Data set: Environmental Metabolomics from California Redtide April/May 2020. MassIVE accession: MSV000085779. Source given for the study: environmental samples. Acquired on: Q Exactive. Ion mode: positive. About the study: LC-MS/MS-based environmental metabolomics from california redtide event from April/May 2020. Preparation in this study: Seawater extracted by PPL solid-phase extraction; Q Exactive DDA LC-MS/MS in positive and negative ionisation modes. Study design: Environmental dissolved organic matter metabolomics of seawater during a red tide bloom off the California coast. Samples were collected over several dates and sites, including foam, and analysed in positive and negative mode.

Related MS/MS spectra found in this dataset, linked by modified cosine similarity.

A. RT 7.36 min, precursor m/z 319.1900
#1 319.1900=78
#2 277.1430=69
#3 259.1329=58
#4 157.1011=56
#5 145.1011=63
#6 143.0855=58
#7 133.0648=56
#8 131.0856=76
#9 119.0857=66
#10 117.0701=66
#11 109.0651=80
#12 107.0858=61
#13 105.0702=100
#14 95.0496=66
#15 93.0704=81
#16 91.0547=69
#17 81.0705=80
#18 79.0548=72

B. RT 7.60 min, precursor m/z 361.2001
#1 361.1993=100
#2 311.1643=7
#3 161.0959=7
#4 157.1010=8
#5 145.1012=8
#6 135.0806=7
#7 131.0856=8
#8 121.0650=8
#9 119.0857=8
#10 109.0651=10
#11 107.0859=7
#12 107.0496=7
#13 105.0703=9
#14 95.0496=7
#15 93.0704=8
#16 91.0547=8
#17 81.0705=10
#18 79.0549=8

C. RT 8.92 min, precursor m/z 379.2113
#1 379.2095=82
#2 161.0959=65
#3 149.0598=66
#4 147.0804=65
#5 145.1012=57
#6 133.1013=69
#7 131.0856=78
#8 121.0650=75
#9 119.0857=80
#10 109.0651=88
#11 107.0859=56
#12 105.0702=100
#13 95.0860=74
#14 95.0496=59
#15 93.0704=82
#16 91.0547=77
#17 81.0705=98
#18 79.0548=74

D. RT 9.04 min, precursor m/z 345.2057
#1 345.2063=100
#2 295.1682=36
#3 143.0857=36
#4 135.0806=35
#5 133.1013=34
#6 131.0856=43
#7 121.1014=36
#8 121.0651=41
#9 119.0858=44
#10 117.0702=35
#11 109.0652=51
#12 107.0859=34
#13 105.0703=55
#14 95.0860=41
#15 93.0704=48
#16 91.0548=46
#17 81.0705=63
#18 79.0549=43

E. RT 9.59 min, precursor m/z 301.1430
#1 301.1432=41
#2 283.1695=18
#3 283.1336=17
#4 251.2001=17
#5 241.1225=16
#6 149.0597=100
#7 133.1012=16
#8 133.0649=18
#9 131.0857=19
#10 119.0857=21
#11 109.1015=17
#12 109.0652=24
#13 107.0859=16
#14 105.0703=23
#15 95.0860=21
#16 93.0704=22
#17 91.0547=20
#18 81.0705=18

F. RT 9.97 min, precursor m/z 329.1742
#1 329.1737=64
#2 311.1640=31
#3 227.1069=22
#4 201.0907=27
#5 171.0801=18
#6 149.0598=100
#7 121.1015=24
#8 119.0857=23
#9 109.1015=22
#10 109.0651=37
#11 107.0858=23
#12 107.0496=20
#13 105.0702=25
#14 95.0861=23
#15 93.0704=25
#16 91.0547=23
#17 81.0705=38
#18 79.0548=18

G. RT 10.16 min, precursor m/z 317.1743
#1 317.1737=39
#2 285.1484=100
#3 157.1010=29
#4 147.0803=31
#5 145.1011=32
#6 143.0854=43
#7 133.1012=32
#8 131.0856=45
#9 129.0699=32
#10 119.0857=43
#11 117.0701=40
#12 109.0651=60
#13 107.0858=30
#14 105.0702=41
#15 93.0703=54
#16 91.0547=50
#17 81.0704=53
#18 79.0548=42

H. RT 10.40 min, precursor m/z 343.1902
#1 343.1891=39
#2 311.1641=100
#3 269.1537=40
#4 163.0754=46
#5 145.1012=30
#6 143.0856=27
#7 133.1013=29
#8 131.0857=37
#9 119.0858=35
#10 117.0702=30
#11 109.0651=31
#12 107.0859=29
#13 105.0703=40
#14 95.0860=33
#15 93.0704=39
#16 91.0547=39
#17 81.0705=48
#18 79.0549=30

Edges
C - B: 18.0112 (+H2O)
C - H: 36.0211 (+H4O2)
C - F: 50.0371 (+CH6O2)
B - D: 15.9944 (+O)
B - A: 42.0101 (+C2H2O)
H - G: 26.0159 (+C2H2)
F - E: 28.0312 (+C2H4)

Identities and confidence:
C: C21H30O6, [M+H]+: 18-hydroxycortisol or an isomer (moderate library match). CC12CCC(=O)C=C1CCC1C2C(O)CC2(CO)C1CCC2(O)C(=O)CO Ambiguous: 6-beta-Hydroxycortisol (CC12CCC(=O)C=C1C(O)CC1C2C(O)CC2(C)C1CCC2(O)C(=O)CO) fits too.
B: Ion formula C21H29O5+; adduct and structure open.
H: Ion formula C21H27O4+; adduct and structure open.
F: Ion formula C20H25O4+; adduct and structure open.
D: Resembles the [M+H]+ spectrum of Gestoden (C#CC1(O)C=CC2C3CC=C4CC(=O)CCC4C3CCC21CC, m/z 311.2006); the precursor differs by +H2O2. Ion C21H29O4+, neutral C21H28O4. The link is tentative.
A: C19H27O4+; most likely C19H26O4 as [M+H]+. No structure assigned.
G: Ion formula C19H25O4+; adduct and structure open.
E: Ion formula C18H21O4+; adduct and structure open.
